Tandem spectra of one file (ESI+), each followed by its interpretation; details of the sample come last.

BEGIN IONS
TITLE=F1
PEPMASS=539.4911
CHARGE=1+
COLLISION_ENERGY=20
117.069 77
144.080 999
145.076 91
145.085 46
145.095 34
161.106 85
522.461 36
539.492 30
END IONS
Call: C36H62N2O, seen as [M+H]+. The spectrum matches N-Cerotoyltryptamine, CCCCCCCCCCCCCCCCCCCCCCCCCC(=O)NCCc1c[nH]c2ccccc12 (MSI level 2). Chain isomers are possible. tR 4.9 min.
Peaks:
117.069: C9H9+
144.080: C10H10N+
539.492: C36H63N2O+ precursor

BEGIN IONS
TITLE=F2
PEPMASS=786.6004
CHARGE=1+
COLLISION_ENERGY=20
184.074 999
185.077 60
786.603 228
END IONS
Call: Ion formula C44H85NO8P+; adduct and structure open. tR 4.8 min.
Peaks:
184.074: C5H15NO4P+
786.603: C44H85NO8P+ precursor

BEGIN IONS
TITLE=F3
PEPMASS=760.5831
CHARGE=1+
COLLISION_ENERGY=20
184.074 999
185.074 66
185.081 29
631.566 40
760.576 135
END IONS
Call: Lipid: PC 34:1 (C42H82NO8P, [M+H]+). tR 4.8 min.
Peaks:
184.074: C5H15NO4P+
631.566: C41H75O4+
760.576: C42H83NO8P+ precursor

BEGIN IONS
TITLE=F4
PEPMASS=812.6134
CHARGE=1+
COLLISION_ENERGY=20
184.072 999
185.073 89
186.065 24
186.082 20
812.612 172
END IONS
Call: Lipid: PC 38:3 (C46H86NO8P, [M+H]+). tR 4.8 min.

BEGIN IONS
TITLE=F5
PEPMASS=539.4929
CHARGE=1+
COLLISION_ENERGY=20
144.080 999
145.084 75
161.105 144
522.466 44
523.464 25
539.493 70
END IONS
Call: [M+H]+ of N-Cerotoyltryptamine (C36H62N2O); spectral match. CCCCCCCCCCCCCCCCCCCCCCCCCC(=O)NCCc1c[nH]c2ccccc12 The spectrum does not place double bonds or branches. tR 4.8 min.
Peaks:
144.080: C10H10N+
522.466: C36H60NO+
523.464: C35H59N2O+
539.493: C36H63N2O+ precursor

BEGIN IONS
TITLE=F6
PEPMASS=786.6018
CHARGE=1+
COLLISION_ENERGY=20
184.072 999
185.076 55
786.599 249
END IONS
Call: Ion formula C44H85NO8P+; adduct and structure open. tR 4.9 min.
Peaks:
184.072: C5H15NO4P+
786.599: C44H85NO8P+ precursor

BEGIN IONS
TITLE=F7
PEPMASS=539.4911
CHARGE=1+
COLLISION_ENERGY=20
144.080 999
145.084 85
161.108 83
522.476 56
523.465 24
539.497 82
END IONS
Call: [M+H]+ of N-Cerotoyltryptamine (C36H62N2O); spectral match. CCCCCCCCCCCCCCCCCCCCCCCCCC(=O)NCCc1c[nH]c2ccccc12 Chain, branch and double-bond positions are not determined. tR 4.9 min.
Peaks:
144.080: C10H10N+
161.108: C10H13N2+
523.465: C35H59N2O+
539.497: C36H63N2O+ precursor

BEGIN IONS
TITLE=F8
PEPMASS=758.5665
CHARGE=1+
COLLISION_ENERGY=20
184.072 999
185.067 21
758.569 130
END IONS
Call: Likely formula C42H80NO8P ([M+H]+, ion C42H81NO8P+). tR 4.9 min.
Peaks:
184.072: C5H15NO4P+
758.569: C42H81NO8P+ precursor

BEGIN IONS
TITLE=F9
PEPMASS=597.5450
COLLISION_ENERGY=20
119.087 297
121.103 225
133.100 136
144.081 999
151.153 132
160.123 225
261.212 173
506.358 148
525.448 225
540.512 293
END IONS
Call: Unknown. tR 4.9 min.

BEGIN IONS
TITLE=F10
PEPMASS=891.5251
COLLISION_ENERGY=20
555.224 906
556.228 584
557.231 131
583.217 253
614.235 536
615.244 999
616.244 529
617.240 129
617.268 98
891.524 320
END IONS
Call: Unassigned. tR 4.9 min.

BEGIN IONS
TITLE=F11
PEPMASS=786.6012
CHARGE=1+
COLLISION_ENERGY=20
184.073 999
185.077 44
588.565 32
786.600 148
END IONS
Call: Ion formula C44H85NO8P+; adduct and structure open. tR 4.9 min.
Peaks:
184.073: C5H15NO4P+
786.600: C44H85NO8P+ precursor

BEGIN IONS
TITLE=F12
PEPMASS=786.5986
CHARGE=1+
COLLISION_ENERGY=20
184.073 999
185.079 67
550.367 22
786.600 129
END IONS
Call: Ion formula C44H85NO8P+; adduct and structure open. tR 4.9 min.
Peaks:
184.073: C5H15NO4P+
786.600: C44H85NO8P+ precursor

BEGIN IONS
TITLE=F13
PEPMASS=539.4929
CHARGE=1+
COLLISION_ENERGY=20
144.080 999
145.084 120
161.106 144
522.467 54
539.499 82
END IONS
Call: N-Cerotoyltryptamine, C36H62N2O, [M+H]+, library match (level 2). SMILES CCCCCCCCCCCCCCCCCCCCCCCCCC(=O)NCCc1c[nH]c2ccccc12 Chain, branch and double-bond positions are not determined. tR 4.9 min.
Peaks:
144.080: C10H10N+
161.106: C10H13N2+
522.467: C36H60NO+
539.499: C36H63N2O+ precursor

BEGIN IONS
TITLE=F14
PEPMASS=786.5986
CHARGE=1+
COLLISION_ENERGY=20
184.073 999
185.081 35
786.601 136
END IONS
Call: Ion formula C44H85NO8P+; adduct and structure open. Class: Glycerophospholipids. tR 4.9 min.
Peaks:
184.073: C5H15NO4P+
786.601: C44H85NO8P+ precursor

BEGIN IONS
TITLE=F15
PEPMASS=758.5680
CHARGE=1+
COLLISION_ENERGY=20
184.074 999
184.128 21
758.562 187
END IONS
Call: [M+H]+ of PC 34:2, C42H80NO8P (rule-based lipid annotation). tR 4.9 min.
Peaks:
184.074: C5H15NO4P+
758.562: C42H81NO8P+ precursor

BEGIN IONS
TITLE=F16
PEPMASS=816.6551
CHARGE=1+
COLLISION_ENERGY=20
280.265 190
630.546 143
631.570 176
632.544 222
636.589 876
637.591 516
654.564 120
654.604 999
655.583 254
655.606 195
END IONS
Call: Likely formula C46H89NO10 ([M+H]+, ion C46H90NO10+). tR 4.9 min.
Peaks:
280.265: C18H34NO+
632.544: C36H74NO7+
636.589: C40H78NO4+
637.591: C44H77O2+
654.564: C39H76NO6+
654.604: C40H80NO5+
655.583: C40H79O6+

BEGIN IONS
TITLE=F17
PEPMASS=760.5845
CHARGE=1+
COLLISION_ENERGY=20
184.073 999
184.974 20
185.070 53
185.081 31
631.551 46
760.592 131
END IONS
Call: phosphatidylcholine; PC 34:1; C42H82NO8P; [M+H]+. Only the total of carbons and double bonds is known. tR 4.9 min.
Peaks:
184.073: C5H15NO4P+
760.592: C42H83NO8P+ precursor

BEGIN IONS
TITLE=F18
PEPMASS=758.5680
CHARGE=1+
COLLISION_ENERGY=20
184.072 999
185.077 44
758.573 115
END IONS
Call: phosphatidylcholine; PC 34:2; C42H80NO8P; [M+H]+. tR 4.9 min.
Peaks:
184.072: C5H15NO4P+
758.573: C42H81NO8P+ precursor

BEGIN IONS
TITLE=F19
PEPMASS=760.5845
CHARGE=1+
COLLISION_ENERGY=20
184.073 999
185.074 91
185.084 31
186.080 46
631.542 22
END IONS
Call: Lipid: PC 34:1 (C42H82NO8P, [M+H]+). Only the total of carbons and double bonds is known. tR 4.9 min.
Peaks:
184.073: C5H15NO4P+

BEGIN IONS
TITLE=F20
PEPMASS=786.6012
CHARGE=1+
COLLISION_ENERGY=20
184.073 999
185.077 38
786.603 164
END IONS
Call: Ion formula C44H85NO8P+; adduct and structure open. tR 4.9 min.
Peaks:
184.073: C5H15NO4P+
786.603: C44H85NO8P+ precursor

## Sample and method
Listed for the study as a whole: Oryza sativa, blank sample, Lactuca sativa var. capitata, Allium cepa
Acquired on: Waters Xevo G2 Q-Tof
Sample: cultivar: Ooura futogobou; tissue: leaf, stem; growth med: soil (promix and vermiculite); organism: Arctium lappa
Dataset: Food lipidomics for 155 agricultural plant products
